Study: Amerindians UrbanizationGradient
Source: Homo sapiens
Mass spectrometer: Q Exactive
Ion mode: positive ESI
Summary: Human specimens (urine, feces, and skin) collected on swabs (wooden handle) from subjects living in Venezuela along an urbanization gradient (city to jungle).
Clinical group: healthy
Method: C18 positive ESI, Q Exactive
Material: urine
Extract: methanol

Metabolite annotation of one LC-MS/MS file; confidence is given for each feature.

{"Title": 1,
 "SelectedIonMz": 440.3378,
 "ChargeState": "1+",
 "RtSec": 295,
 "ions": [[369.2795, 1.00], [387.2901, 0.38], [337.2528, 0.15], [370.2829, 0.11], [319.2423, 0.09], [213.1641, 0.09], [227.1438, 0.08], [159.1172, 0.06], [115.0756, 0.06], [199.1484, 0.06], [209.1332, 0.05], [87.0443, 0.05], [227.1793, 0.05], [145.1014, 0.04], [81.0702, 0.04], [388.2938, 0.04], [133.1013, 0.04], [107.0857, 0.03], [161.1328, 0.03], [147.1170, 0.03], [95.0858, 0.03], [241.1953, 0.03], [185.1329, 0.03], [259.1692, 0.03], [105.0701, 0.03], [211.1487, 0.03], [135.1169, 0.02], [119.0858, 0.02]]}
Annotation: [M+NH4]+ of C25H42O5. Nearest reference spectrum Cholic Acid, Methyl Ester, COC(=O)CCC(C)C1CCC2C3C(O)CC4CC(O)CCC4(C)C3CC(O)C12C; the fit is partial, so an isomer is as likely.
Fragment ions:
115.0756 C6H11O2+
159.1172 C12H15+
199.1484 C15H19+
209.1332 C16H17+
213.1641 C16H21+
241.1953 C18H25+
337.2528 C24H33O+
369.2795 C25H37O2+ (H9NO3 lost)
387.2901 C25H39O3+ (2 H2O + NH3 lost)

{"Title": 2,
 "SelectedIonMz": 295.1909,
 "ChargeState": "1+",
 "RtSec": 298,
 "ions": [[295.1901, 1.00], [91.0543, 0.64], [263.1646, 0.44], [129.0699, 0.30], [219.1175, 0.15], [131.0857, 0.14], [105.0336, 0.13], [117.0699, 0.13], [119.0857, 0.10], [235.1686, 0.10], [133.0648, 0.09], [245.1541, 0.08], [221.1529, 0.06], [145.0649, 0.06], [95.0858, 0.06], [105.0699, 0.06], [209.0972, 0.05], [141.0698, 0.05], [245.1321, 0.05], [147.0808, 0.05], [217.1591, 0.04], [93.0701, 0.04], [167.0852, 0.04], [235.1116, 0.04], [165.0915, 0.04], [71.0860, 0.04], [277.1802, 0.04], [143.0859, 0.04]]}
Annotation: Ion C17H27O4+, likely [M+H]+ of C17H26O4; structure open.
Fragment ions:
71.0860 C5H11+
91.0543 C7H7+
93.0701 C7H9+
95.0858 C7H11+
105.0336 C7H5O+
105.0699 C8H9+
117.0699 C9H9+
119.0857 C9H11+
129.0699 C10H9+
131.0857 C10H11+
133.0648 C9H9O+
141.0698 C11H9+
143.0859 C11H11+
145.0649 C10H9O+
147.0808 C10H11O+
165.0915 C10H13O2+
217.1591 C15H21O+ (C2H6O3 lost)
221.1529 C14H21O2+ (C3H6O2 lost)
235.1686 C15H23O2+ (C2H4O2 lost)
245.1541 C16H21O2+ (CH6O2 lost)
263.1646 C16H23O3+ (CH4O lost)
277.1802 C17H25O3+ (H2O lost)
295.1901 precursor

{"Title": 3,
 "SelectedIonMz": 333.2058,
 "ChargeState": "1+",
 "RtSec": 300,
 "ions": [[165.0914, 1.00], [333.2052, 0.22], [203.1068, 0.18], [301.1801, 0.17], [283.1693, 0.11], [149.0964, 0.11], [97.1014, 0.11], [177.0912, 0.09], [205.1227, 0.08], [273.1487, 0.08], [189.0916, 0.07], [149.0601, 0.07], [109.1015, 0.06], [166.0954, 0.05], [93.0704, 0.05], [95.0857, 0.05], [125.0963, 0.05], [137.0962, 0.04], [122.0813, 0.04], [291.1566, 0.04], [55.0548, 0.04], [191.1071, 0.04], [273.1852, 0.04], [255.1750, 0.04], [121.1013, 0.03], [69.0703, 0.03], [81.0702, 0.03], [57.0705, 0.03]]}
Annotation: Ion C20H29O4+, likely [M+H]+ of C20H28O4; structure open.
Fragment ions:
93.0704 C7H9+
95.0857 C7H11+
97.1014 C7H13+
109.1015 C8H13+
125.0963 C8H13O+
137.0962 C9H13O+
149.0601 C9H9O2+
149.0964 C10H13O+
165.0914 C10H13O2+
177.0912 C11H13O2+
189.0916 C12H13O2+
203.1068 C13H15O2+
205.1227 C13H17O2+
273.1487 C17H21O3+ (C3H8O lost)
283.1693 C19H23O2+ (CH6O2 lost)
301.1801 C19H25O3+ (CH4O lost)
333.2052 precursor

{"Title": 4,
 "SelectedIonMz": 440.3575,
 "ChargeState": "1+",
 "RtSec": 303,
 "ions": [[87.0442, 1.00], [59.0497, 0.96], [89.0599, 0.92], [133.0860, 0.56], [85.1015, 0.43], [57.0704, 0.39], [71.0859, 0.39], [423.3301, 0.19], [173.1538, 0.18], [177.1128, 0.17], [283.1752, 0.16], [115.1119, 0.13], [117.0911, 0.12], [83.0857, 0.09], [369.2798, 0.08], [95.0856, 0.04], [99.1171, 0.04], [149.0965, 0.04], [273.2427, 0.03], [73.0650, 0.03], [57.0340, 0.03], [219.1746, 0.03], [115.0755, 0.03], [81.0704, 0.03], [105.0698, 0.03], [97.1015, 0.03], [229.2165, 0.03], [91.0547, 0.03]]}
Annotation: Ion C22H50NO7+, likely [M+NH4]+ of C22H46O7; structure open. Likely class: Organooxygen compounds.
Fragment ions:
57.0704 C4H9+
59.0497 C3H7O+
71.0859 C5H11+
83.0857 C6H11+
85.1015 C6H13+
87.0442 C4H7O2+
89.0599 C4H9O2+
115.1119 C7H15O+
117.0911 C6H13O2+
133.0860 C6H13O3+
173.1538 C10H21O2+
177.1128 C8H17O4+
283.1752 C12H27O7+
423.3301 C22H47O7+ (NH3 lost)
Structure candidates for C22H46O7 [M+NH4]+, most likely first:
CCCCCCCCCCOCCOCCOCCOCCOCCOCCO 0.44
CC(C)CCCCCCCOCCOCCOCCOCCOCCOCCO 0.07
none of these 0.49

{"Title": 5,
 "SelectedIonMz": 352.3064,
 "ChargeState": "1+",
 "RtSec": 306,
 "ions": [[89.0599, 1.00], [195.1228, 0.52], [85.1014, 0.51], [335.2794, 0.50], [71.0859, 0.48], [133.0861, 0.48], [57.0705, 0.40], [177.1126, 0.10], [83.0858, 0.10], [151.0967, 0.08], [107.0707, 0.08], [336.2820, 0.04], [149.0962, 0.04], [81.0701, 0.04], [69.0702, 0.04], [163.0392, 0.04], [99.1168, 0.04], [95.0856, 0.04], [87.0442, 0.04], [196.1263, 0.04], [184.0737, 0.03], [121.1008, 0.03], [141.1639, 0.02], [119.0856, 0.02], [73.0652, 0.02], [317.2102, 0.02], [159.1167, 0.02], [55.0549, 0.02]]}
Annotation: Ion C18H42NO5+, likely [M+NH4]+ of C18H38O5; structure open. Likely class: Organooxygen compounds.
Fragment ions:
57.0705 C4H9+
69.0702 C5H9+
71.0859 C5H11+
81.0701 C6H9+
83.0858 C6H11+
85.1014 C6H13+
107.0707 C4H11O3+
149.0962 C10H13O+
151.0967 C6H15O4+
195.1228 C8H19O5+
335.2794 C18H39O5+ (NH3 lost)
Structure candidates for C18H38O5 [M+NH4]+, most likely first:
2-[2-[2-(2-decoxyethoxy)ethoxy]ethoxy]ethanol, CCCCCCCCCCOCCOCCOCCOCCO 0.37
2-[2-[2-[2-(8-methylnonoxy)ethoxy]ethoxy]ethoxy]ethanol, CC(C)CCCCCCCOCCOCCOCCOCCO 0.05
none of these 0.58
